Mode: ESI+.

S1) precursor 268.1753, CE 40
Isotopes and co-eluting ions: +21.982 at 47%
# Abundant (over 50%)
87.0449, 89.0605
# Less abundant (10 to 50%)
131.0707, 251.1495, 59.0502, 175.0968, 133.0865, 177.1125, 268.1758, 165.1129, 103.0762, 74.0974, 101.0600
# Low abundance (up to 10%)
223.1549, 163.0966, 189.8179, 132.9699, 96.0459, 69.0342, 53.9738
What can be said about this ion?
C11H26NO6+; most likely C11H22O6 as [M+NH4]+. No structure assigned. (p = 0.94). RT 0.5 min.
Peaks:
59.0502 C3H7O+
87.0449 C4H7O2+
89.0605 C4H9O2+
101.0600 C5H9O2+
103.0762 C5H11O2+
131.0707 C6H11O3+
133.0865 C6H13O3+
163.0966 C7H15O4+
165.1129 C7H17O4+
175.0968 C8H15O4+ (C3H11NO2 lost)
177.1125 C8H17O4+ (C3H9NO2 lost)
223.1549 C10H23O5+ (CH3NO lost)
268.1758 C11H26NO6+ (precursor)
Ranked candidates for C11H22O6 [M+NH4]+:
COCCOCCOCCOCCOCC=O 22%
methyl 3-[2-[2-(2-methoxyethoxy)ethoxy]ethoxy]propanoate, COCCOCCOCCOCCC(=O)OC 14%
not listed 64%

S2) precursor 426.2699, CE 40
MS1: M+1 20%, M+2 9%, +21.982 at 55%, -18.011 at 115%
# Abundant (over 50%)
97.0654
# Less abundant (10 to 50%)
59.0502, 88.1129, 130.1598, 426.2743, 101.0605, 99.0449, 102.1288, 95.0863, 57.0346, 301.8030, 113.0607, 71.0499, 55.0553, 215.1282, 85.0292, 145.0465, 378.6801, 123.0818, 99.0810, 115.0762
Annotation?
Ion formula C19H40NO9+; adduct and structure open. This ion alone may not settle the call. (p = 0.94). RT 0.5 min.
Peaks:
55.0553 C4H7+
57.0346 C3H5O+
59.0502 C3H7O+
71.0499 C4H7O+
85.0292 C4H5O2+
88.1129 C5H14N+
95.0863 C7H11+
97.0654 C6H9O+
99.0449 C5H7O2+
99.0810 C6H11O+
101.0605 C5H9O2+
102.1288 C6H16N+
113.0607 C6H9O2+
115.0762 C6H11O2+
123.0818 C8H11O+
130.1598 C8H20N+
426.2743 C19H40NO9+ (precursor)

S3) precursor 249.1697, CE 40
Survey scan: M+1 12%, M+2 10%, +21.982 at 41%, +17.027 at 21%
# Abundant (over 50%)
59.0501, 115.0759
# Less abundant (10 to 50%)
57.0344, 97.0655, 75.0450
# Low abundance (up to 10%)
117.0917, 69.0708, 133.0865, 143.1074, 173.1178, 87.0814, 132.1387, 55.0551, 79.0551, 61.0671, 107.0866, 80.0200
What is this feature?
C12H25O5+; most likely C12H24O5 as [M+H]+. No structure assigned. Likely class: Organooxygen compounds. (p = 0.98). RT 0.5 min.
Peaks:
57.0344 C3H5O+
59.0501 C3H7O+
69.0708 C5H9+
75.0450 C3H7O2+
97.0655 C6H9O+
115.0759 C6H11O2+
117.0917 C6H13O2+

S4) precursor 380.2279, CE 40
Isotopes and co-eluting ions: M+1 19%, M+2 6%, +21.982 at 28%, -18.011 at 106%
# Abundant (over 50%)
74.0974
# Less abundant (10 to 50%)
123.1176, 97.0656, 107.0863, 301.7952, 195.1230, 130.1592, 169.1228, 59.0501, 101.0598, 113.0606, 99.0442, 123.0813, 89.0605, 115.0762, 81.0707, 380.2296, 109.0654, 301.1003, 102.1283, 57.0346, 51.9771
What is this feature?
Ion formula C17H34NO8+; adduct and structure open. This ion alone may not settle the call. (p = 0.93). RT 0.5 min.
Peaks:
57.0346 C3H5O+
59.0501 C3H7O+
74.0974 C4H12N+
81.0707 C6H9+
89.0605 C4H9O2+
97.0656 C6H9O+
99.0442 C5H7O2+
101.0598 C5H9O2+
102.1283 C6H16N+
107.0863 C8H11+
109.0654 C7H9O+
113.0606 C6H9O2+
115.0762 C6H11O2+
123.0813 C8H11O+
123.1176 C9H15+
130.1592 C8H20N+
169.1228 C10H17O2+
380.2296 C17H34NO8+ (precursor)

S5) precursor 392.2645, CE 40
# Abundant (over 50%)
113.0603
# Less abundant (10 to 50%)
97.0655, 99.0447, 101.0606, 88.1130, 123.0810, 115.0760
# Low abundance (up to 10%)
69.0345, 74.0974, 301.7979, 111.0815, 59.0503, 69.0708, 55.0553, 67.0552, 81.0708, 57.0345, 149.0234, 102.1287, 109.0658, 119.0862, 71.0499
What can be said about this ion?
Ion formula C19H38NO7+; adduct and structure open. (p = 0.95). RT 0.5 min.
Peaks:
55.0553 C4H7+
57.0345 C3H5O+
59.0503 C3H7O+
67.0552 C5H7+
69.0345 C4H5O+
69.0708 C5H9+
71.0499 C4H7O+
81.0708 C6H9+
97.0655 C6H9O+
99.0447 C5H7O2+
101.0606 C5H9O2+
109.0658 C7H9O+
111.0815 C7H11O+
113.0603 C6H9O2+
115.0760 C6H11O2+
119.0862 C9H11+
123.0810 C8H11O+
149.0234 C8H5O3+
Ranked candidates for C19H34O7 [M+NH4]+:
C=C(C)C(=O)OCCOCCOCCOCCOC(=O)CCCCCC 7%
C#CCOCCOCCOCCOCCOCCCC(=O)OC(C)(C)C 4%
not listed 89%

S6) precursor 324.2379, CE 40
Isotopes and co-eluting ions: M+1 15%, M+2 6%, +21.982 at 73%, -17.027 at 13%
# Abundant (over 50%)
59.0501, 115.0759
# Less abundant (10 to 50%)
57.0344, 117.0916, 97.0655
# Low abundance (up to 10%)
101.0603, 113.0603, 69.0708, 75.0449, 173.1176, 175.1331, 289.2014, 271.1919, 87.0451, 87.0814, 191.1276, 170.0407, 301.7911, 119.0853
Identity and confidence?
C15H34NO6+; most likely C15H30O6 as [M+NH4]+. No structure assigned. (p = 0.98). RT 0.5 min.
Peaks:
57.0344 C3H5O+
59.0501 C3H7O+
69.0708 C5H9+
75.0449 C3H7O2+
97.0655 C6H9O+
101.0603 C5H9O2+
113.0603 C6H9O2+
115.0759 C6H11O2+
117.0916 C6H13O2+
173.1176 C9H17O3+
175.1331 C9H19O3+

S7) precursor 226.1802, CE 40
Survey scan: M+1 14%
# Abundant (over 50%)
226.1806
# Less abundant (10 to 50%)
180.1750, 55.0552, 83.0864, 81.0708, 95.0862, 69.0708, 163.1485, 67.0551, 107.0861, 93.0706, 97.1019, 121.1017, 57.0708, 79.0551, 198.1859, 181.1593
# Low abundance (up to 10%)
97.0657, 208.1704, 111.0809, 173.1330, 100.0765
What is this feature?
Ion formula C13H24NO2+; adduct and structure open. (p = 1.00). RT 0.5 min.
Peaks:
55.0552 C4H7+
57.0708 C4H9+
67.0551 C5H7+
69.0708 C5H9+
79.0551 C6H7+
81.0708 C6H9+
83.0864 C6H11+
93.0706 C7H9+
95.0862 C7H11+
97.0657 C6H9O+
97.1019 C7H13+
100.0765 C5H10NO+
107.0861 C8H11+
111.0809 C7H11O+
121.1017 C9H13+
163.1485 C12H19+ (CH5NO2 lost)
173.1330 C13H17+ (2 H2O + NH3 lost)
180.1750 C12H22N+ (CH2O2 lost)
181.1593 C12H21O+ (CH3NO lost)
198.1859 C12H24NO+ (CO lost)
208.1704 C13H22NO+ (H2O lost)
226.1806 C13H24NO2+ (precursor)

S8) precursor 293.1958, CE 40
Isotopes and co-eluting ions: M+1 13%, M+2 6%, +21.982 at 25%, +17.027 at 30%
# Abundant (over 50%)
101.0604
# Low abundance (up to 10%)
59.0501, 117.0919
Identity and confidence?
Ion formula C14H29O6+; adduct and structure open. (p = 0.99). RT 0.5 min.
Peaks:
59.0501 C3H7O+
101.0604 C5H9O2+

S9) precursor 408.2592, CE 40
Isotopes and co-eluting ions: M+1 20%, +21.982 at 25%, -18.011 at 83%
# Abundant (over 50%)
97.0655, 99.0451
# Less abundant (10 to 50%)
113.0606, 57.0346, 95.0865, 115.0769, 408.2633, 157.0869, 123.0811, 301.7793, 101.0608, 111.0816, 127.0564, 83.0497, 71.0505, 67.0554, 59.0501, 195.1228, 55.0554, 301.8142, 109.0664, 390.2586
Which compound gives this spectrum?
C19H38NO8+; most likely C19H34O8 as [M+NH4]+. No structure assigned. (p = 0.91). RT 0.5 min.
Peaks:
55.0554 C4H7+
57.0346 C3H5O+
59.0501 C3H7O+
67.0554 C5H7+
71.0505 C4H7O+
83.0497 C5H7O+
95.0865 C7H11+
97.0655 C6H9O+
99.0451 C5H7O2+
101.0608 C5H9O2+
109.0664 C7H9O+
111.0816 C7H11O+
113.0606 C6H9O2+
115.0769 C6H11O2+
123.0811 C8H11O+
157.0869 C8H13O3+
408.2633 C19H38NO8+ (precursor)

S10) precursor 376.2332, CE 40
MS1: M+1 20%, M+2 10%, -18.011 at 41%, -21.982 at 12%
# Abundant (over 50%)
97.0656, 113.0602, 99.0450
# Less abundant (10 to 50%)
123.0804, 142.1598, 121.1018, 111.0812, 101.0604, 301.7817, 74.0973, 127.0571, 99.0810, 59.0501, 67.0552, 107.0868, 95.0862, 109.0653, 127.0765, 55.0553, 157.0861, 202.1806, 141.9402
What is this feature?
Ion formula C18H34NO7+; adduct and structure open. (p = 0.96). RT 0.5 min.
Peaks:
55.0553 C4H7+
59.0501 C3H7O+
67.0552 C5H7+
95.0862 C7H11+
97.0656 C6H9O+
99.0450 C5H7O2+
99.0810 C6H11O+
101.0604 C5H9O2+
107.0868 C8H11+
109.0653 C7H9O+
111.0812 C7H11O+
113.0602 C6H9O2+
121.1018 C9H13+
123.0804 C8H11O+
127.0765 C7H11O2+
157.0861 C8H13O3+
202.1806 C11H24NO2+

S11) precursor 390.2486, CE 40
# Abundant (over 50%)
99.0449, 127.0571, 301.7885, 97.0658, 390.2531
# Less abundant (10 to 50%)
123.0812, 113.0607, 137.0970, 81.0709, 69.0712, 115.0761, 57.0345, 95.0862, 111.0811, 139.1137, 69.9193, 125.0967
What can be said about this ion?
Ion formula C19H36NO7+; adduct and structure open. This ion alone may not settle the call. (p = 0.96). RT 0.6 min.
Peaks:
57.0345 C3H5O+
69.0712 C5H9+
81.0709 C6H9+
95.0862 C7H11+
97.0658 C6H9O+
99.0449 C5H7O2+
111.0811 C7H11O+
113.0607 C6H9O2+
115.0761 C6H11O2+
123.0812 C8H11O+
125.0967 C8H13O+
137.0970 C9H13O+
390.2531 C19H36NO7+ (precursor)

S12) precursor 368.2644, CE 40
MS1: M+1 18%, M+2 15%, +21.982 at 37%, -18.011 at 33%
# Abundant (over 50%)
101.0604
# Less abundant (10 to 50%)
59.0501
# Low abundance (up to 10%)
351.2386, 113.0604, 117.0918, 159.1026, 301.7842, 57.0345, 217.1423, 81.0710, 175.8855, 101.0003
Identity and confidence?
C17H38NO7+; most likely C17H34O7 as [M+NH4]+. No structure assigned. (p = 0.97). RT 0.6 min.
Peaks:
59.0501 C3H7O+
101.0604 C5H9O2+
Ranked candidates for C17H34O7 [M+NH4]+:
CC(=O)OCC(C)OCC(C)OCC(C)OCC(C)OCC(C)O (in silico) 8%
CC(=O)OCCCOCCCOCCCOCCCOCCCO (in silico) 5%
CC(=O)OC(C)COC(C)COC(C)COC(C)COC(C)CO (in silico) 3%
not listed 84%

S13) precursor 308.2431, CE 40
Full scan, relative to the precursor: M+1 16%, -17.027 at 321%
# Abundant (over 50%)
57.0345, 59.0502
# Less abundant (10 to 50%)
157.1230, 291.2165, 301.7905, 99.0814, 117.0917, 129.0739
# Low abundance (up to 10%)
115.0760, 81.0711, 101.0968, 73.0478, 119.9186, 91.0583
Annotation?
C15H34NO5+; most likely C15H30O5 as [M+NH4]+. No structure assigned. (p = 0.96). RT 0.6 min.
Peaks:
57.0345 C3H5O+
59.0502 C3H7O+
81.0711 C6H9+
99.0814 C6H11O+
101.0968 C6H13O+
115.0760 C6H11O2+
117.0917 C6H13O2+
157.1230 C9H17O2+
Ranked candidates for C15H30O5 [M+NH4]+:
C=CCOCC(C)OCC(C)OCC(C)OCC(C)O 44%
2-[2-[2-(2-prop-2-enoxypropoxy)propoxy]propoxy]propan-1-ol, C=CCOC(C)COC(C)COC(C)COC(C)CO 9%
CC1COC(C)COC(C)COC(C)COC(C)CO1 (in silico) 3%
not listed 44%

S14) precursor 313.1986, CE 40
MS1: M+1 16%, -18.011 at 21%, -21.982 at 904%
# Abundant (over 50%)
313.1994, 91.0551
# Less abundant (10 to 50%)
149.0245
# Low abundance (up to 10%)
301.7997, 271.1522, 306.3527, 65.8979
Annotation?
C15H30NaO5+; most likely C15H30O5 as [M+Na]+. No structure assigned. This ion alone may not settle the call. (p = 0.91). RT 0.6 min.
Peaks:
91.0551 C7H7+
313.1994 C15H30NaO5+ (precursor)

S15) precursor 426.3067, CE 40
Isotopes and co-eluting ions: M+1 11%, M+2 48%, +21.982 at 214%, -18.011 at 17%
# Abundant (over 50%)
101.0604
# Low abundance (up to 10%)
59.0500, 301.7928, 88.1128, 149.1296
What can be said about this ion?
C20H44NO8+; most likely C20H40O8 as [M+NH4]+. No structure assigned. Likely class: Carboxylic acids and derivatives. (p = 0.90). RT 0.6 min.
Peaks:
59.0500 C3H7O+
101.0604 C5H9O2+
Ranked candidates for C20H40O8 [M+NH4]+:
CC(=O)OCC(C)OCC(C)OCC(C)OCC(C)OCC(C)OCC(C)O (in silico) 11%
CC(=O)OC(C)COC(C)COC(C)COC(C)COC(C)COC(C)CO (in silico) 3%
not listed 86%

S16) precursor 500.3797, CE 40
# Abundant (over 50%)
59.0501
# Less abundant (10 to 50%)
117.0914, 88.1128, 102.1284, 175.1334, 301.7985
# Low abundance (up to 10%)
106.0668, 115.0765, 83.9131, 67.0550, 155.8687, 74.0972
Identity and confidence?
Ion formula C24H54NO9+; adduct and structure open. Likely class: Organooxygen compounds. (p = 0.97). RT 0.6 min.
Peaks:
59.0501 C3H7O+
67.0550 C5H7+
115.0765 C6H11O2+
117.0914 C6H13O2+
175.1334 C9H19O3+

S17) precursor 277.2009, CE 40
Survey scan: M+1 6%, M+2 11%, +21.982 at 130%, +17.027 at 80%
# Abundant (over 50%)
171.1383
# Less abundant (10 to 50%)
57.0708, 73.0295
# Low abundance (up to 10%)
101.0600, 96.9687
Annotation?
C14H29O5+; most likely C14H28O5 as [M+H]+. No structure assigned. Likely class: Fatty Acyls. (p = 1.00). RT 0.7 min.
Peaks:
57.0708 C4H9+
73.0295 C3H5O2+
171.1383 C10H19O2+
Ranked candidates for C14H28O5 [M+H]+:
2-[2-(2-hydroxyethoxy)ethoxy]ethyl 2-propylpentanoate, CCCC(CCC)C(=O)OCCOCCOCCO 21%
2-[2-(2-hydroxyethoxy)ethoxy]ethyl 2-ethylhexanoate, CCCCC(CC)C(=O)OCCOCCOCCO 12%
not listed 67%

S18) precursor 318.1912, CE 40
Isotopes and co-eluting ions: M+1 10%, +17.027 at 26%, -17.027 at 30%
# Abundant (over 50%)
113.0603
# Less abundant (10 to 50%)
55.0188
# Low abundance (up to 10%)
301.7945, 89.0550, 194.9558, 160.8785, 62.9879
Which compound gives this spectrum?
Ion formula C15H28NO6+; adduct and structure open. (p = 0.93). RT 0.7 min.
Peaks:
55.0188 C3H3O+
113.0603 C6H9O2+
Ranked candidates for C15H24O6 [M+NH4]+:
2-[2-(2-prop-2-enoyloxypropoxy)propoxy]propyl prop-2-enoate, C=CC(=O)OCC(C)OCC(C)OCC(C)OC(=O)C=C 20%
3-[3-(3-prop-2-enoyloxypropoxy)propoxy]propyl prop-2-enoate, C=CC(=O)OCCCOCCCOCCCOC(=O)C=C 6%
C=CC(=O)OC(C)COCC(C)OCC(C)OC(=O)C=C 4%
3-[2-(2-prop-2-enoyloxypropoxy)propoxy]propyl prop-2-enoate, C=CC(=O)OCCCOCC(C)OCC(C)OC(=O)C=C 4%
C=CC(=O)OCC(C)OC(C)COCC(C)OC(=O)C=C 4%
not listed 62%

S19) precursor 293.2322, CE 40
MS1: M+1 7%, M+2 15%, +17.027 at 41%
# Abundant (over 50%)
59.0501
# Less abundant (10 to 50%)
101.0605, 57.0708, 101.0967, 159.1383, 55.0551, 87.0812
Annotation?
C15H33O5+; most likely C15H32O5 as [M+H]+. No structure assigned. Likely class: Organooxygen compounds. (p = 0.98). RT 0.7 min.
Peaks:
55.0551 C4H7+
57.0708 C4H9+
59.0501 C3H7O+
87.0812 C5H11O+
101.0605 C5H9O2+
101.0967 C6H13O+
159.1383 C9H19O2+

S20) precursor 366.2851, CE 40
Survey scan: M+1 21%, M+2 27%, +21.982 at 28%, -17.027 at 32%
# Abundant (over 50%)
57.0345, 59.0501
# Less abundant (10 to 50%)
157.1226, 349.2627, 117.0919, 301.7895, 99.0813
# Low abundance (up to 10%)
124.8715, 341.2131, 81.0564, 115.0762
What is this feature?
C18H40NO6+; most likely C18H36O6 as [M+NH4]+. No structure assigned. (p = 0.97). RT 0.7 min.
Peaks:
57.0345 C3H5O+
59.0501 C3H7O+
99.0813 C6H11O+
115.0762 C6H11O2+
117.0919 C6H13O2+
157.1226 C9H17O2+
Ranked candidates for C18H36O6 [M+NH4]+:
C=CCOCC(C)OCC(C)OCC(C)OCC(C)OCC(C)O 38%
C=CCOC(C)COC(C)COC(C)COC(C)COC(C)CO 17%
CC1COC(C)COC(C)COC(C)COC(C)COC(C)CO1 16%
not listed 29%

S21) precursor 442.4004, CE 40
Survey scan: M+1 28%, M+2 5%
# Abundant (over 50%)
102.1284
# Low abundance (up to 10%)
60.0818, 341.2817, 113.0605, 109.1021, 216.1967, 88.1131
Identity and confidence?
Formula only (level 4): C25H51N3O3, [M+H]+. RT 0.7 min.
Peaks:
60.0818 C3H10N+
102.1284 C6H16N+

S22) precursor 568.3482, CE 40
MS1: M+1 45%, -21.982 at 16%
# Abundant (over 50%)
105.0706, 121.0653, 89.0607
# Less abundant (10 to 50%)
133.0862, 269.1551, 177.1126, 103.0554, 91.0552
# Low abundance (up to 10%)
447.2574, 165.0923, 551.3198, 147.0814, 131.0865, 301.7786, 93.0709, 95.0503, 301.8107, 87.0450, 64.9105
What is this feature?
Ion formula C30H50NO9+; adduct and structure open. (p = 0.92). RT 0.8 min.
Peaks:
87.0450 C4H7O2+
89.0607 C4H9O2+
91.0552 C7H7+
93.0709 C7H9+
95.0503 C6H7O+
103.0554 C8H7+
105.0706 C8H9+
121.0653 C8H9O+
131.0865 C10H11+
133.0862 C6H13O3+
147.0814 C10H11O+
165.0923 C10H13O2+
177.1126 C8H17O4+
269.1551 C18H21O2+

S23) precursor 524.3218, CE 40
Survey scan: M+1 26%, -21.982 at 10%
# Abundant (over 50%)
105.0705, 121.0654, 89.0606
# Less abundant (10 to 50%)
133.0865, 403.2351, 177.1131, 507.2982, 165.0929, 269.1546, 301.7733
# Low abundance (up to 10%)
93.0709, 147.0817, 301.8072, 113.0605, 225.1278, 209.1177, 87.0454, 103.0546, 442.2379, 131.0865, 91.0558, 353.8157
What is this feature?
Best ion formula, uncertain: C28H46NO8+. (p = 0.57). RT 0.8 min.
Peaks:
87.0454 C4H7O2+
91.0558 C7H7+
93.0709 C7H9+
103.0546 C8H7+
105.0705 C8H9+
113.0605 C6H9O2+
121.0654 C8H9O+
131.0865 C10H11+
147.0817 C10H11O+
165.0929 C10H13O2+
209.1177 C12H17O3+
269.1546 C18H21O2+
403.2351 C20H35O8+
507.2982 C28H43O8+ (NH3 lost)

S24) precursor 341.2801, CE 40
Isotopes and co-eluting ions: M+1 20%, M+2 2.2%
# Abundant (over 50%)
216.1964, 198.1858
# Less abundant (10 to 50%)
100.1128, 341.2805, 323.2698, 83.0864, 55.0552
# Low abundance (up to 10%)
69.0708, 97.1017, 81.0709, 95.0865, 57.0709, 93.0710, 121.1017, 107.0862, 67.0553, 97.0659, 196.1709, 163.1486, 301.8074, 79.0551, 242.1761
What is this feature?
Ion formula C19H37N2O3+; adduct and structure open. Likely class: Fatty Acyls. (p = 1.00). RT 0.8 min.
Peaks:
55.0552 C4H7+
69.0708 C5H9+
81.0709 C6H9+
83.0864 C6H11+
95.0865 C7H11+
97.1017 C7H13+
100.1128 C6H14N+
198.1858 C12H24NO+
216.1964 C12H26NO2+
341.2805 C19H37N2O3+ (precursor)

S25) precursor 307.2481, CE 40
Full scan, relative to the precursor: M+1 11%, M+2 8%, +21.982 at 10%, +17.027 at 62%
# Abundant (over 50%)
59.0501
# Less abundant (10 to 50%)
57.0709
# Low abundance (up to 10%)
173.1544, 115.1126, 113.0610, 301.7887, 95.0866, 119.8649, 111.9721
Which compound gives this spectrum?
C16H35O5+; most likely C16H34O5 as [M+H]+. No structure assigned. Likely class: Organooxygen compounds. (p = 0.98). RT 0.8 min.
Peaks:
57.0709 C4H9+
59.0501 C3H7O+
113.0610 C6H9O2+
115.1126 C7H15O+
173.1544 C10H21O2+
Ranked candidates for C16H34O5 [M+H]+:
CCCCOCC(C)OCC(C)OCC(C)OCC(C)O 30%
3-[3-[3-(3-butoxypropoxy)propoxy]propoxy]propan-1-ol, CCCCOCCCOCCCOCCCOCCCO 24%
2-[2-[2-(2-butoxypropoxy)propoxy]propoxy]propan-1-ol, CCCCOC(C)COC(C)COC(C)COC(C)CO 5%
not listed 41%

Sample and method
Acquired on: Thermo Q Exactive HF hybrid Orbitrap
Run type: blank
Dataset: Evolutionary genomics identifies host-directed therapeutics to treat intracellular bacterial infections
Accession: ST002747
